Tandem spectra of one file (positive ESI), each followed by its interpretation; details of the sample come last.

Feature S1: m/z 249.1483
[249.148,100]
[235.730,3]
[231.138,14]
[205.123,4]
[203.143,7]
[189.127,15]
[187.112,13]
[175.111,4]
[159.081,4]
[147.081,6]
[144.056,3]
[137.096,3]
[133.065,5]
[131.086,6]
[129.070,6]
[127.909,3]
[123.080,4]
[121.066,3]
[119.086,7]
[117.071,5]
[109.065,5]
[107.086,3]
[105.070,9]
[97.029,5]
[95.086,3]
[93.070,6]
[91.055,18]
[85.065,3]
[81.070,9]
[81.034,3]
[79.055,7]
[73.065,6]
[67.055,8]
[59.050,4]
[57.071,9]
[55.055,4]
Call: Composition C15H21O3+; not identified further. Energy setting: 27.5.

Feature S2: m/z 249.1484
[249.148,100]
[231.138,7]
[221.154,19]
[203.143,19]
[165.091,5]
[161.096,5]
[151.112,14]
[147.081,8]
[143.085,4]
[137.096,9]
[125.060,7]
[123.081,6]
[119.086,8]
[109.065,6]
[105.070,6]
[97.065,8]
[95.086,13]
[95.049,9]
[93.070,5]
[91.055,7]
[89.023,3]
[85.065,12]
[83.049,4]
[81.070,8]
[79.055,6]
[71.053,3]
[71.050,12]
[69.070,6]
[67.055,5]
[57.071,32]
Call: Fragment formulas: 221.154 C14H21O2+, 203.143 C14H19O+, 151.112 C10H15O+, 95.086 C7H11+, 85.065 C5H9O+, 57.071 C4H9+. Composition C15H21O3+; not identified further. Energy setting: 27.5.

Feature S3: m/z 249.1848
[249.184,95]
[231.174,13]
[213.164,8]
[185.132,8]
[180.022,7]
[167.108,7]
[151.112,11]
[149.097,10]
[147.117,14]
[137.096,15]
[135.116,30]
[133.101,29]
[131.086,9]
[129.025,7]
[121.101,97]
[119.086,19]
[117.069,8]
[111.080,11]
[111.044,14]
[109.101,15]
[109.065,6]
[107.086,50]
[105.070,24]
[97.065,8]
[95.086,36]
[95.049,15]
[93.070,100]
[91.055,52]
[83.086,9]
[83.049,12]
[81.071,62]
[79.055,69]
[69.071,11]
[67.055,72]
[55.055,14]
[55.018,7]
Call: Composition C16H25O2+; not identified further. Energy setting: 27.5.

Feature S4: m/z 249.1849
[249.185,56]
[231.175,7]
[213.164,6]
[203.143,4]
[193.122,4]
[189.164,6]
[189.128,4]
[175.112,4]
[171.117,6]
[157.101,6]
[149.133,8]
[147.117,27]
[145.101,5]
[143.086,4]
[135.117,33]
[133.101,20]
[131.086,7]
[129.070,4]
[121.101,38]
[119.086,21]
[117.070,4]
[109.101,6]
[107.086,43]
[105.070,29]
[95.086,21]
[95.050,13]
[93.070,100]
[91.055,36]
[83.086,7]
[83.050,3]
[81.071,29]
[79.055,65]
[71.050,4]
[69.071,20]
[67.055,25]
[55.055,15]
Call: Assigned ions: 135.117 C10H15+, 121.101 C9H13+, 107.086 C8H11+, 93.070 C7H9+, 91.055 C7H7+, 79.055 C6H7+. Composition C16H25O2+; not identified further. Energy setting: 27.5.

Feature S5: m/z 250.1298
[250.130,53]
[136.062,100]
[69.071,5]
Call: C11H16N5O2+; most likely C11H15N5O2 as [M+H]+. No structure assigned. Energy setting: 27.5.

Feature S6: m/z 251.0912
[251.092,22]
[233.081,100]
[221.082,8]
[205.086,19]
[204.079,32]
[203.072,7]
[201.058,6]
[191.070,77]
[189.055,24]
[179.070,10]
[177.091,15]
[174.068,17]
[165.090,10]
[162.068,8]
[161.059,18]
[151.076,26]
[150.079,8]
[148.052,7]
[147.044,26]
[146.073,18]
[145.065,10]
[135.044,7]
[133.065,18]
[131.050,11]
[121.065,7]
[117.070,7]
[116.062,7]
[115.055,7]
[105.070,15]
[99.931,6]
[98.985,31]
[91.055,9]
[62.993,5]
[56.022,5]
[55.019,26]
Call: C13H15O5+; most likely C13H14O5 as [M+H]+. No structure assigned. Energy setting: 27.5.

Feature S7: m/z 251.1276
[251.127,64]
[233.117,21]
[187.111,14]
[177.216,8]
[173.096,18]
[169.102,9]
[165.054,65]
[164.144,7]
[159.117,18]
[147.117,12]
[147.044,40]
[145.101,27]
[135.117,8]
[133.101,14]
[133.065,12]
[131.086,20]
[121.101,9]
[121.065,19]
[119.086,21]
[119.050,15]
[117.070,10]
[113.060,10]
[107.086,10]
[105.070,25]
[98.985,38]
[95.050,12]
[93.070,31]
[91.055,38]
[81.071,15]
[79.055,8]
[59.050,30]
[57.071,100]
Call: Peaks explained: 165.054 C9H9O3+, 147.044 C9H7O2+, 93.070 C7H9+, 91.055 C7H7+, 59.050 C3H7O+, 57.071 C4H9+. C14H19O4+; most likely C14H18O4 as [M+H]+. No structure assigned. Energy setting: 27.5.

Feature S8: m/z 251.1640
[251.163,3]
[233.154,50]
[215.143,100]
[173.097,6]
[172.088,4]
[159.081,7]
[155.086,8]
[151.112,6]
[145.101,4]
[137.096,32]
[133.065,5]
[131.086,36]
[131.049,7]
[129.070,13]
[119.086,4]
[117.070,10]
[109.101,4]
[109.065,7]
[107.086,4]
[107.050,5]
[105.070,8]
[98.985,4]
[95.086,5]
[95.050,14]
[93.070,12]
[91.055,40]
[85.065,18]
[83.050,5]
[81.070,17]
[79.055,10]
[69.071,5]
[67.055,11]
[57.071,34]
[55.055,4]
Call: Fragments: 233.154 C15H21O2+, 215.143 C15H19O+, 137.096 C9H13O+, 131.086 C10H11+, 91.055 C7H7+, 57.071 C4H9+. C15H23O3+; most likely C15H22O3 as [M+H]+. No structure assigned. Energy setting: 27.5.

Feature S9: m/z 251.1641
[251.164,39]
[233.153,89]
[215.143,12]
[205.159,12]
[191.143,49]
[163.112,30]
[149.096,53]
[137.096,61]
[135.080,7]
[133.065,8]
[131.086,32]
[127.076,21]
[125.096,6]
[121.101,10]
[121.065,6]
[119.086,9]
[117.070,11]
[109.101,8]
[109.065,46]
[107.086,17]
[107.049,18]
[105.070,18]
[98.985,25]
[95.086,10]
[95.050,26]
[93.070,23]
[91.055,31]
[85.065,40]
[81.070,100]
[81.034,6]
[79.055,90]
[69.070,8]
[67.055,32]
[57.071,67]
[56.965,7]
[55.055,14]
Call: Composition C15H23O3+; not identified further. Energy setting: 27.5.

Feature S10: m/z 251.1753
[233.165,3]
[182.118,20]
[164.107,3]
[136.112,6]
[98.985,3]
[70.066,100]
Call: Composition C14H23N2O2+; not identified further. Energy setting: 27.5.

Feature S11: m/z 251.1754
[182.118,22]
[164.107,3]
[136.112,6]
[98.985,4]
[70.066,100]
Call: Composition C14H23N2O2+; not identified further. Energy setting: 27.5.

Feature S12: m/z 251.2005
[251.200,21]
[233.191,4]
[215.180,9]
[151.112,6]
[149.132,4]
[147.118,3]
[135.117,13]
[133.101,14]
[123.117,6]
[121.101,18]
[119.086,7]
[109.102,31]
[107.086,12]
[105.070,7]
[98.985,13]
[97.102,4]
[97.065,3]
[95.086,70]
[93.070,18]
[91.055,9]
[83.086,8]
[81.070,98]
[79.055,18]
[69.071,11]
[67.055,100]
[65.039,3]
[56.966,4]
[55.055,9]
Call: Composition C16H27O2+; not identified further. Class: Fatty Acyls. Energy setting: 27.5.

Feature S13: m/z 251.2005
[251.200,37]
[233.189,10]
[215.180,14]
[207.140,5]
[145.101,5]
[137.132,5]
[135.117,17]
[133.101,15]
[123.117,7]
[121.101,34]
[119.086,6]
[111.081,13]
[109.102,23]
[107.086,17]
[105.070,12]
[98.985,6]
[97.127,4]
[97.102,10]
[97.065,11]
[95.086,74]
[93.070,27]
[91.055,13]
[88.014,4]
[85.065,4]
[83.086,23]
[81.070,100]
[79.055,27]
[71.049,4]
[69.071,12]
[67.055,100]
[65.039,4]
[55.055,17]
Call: Composition C16H27O2+; not identified further. Class: Fatty Acyls. Energy setting: 27.5.

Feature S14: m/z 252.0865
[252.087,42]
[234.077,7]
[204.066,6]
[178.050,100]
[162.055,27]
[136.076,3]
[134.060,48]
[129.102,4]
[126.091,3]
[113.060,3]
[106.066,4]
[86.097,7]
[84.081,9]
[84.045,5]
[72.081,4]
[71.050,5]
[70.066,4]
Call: C12H14NO5+; most likely C12H13NO5 as [M+H]+. No structure assigned. Energy setting: 27.5.

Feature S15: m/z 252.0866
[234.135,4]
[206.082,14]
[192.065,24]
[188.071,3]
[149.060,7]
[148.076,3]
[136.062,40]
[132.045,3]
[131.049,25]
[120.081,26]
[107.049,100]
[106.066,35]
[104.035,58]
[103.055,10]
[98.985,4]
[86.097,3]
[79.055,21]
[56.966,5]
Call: C12H14NO5+; most likely C12H13NO5 as [M+H]+. No structure assigned. Energy setting: 27.5.
Possible structures for C12H13NO5 [M+H]+ (probability): O=C(O)CC(=O)NC(CC(=O)O)c1ccccc1 (in silico) (22%) | other (78%)

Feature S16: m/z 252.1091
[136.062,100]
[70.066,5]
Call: Deoxyadenosine, C10H13N5O3, [M+H]+, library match (level 2). SMILES Nc1ncnc2c1ncn2C1CC(O)C(CO)O1 Ambiguous: 5'-deoxyadenosine (CC1OC(n2cnc3c(N)ncnc32)C(O)C1O) fits too. Compound class: Purine nucleosides. Energy setting: 27.5.

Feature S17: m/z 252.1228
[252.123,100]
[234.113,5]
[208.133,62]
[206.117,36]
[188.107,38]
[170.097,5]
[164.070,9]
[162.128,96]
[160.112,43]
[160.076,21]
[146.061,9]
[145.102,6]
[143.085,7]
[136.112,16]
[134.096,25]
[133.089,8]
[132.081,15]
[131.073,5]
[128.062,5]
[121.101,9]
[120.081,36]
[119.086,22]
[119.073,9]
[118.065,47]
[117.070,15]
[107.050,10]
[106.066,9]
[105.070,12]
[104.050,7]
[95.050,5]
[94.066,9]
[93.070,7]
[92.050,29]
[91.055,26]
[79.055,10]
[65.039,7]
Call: Main product ions: 208.133 C12H18NO2+, 162.128 C11H16N+. C13H18NO4+; most likely C13H17NO4 as [M+H]+. No structure assigned. Energy setting: 27.5.
Possible structures for C13H17NO4 [M+H]+ (probability): CCC(C)=CC=C1C=C(C(=O)O)NC(C(=O)O)C1 (6%) | 2-(1-carboxyethenylamino)-4-ethylideneocta-5,7-dienoic acid, C=CC=CC(=CC)CC(NC(=C)C(=O)O)C(=O)O (4%) | other (90%)

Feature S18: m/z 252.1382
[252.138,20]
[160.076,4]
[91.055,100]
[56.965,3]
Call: Composition C17H18NO+; not identified further. Energy setting: 27.5.

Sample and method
Species named by the depositors: Ginkgo biloba
MS platform: Q Exactive
Project: Reference metabolome of Ginkgo biloba, several tissues, redundant spectra removed
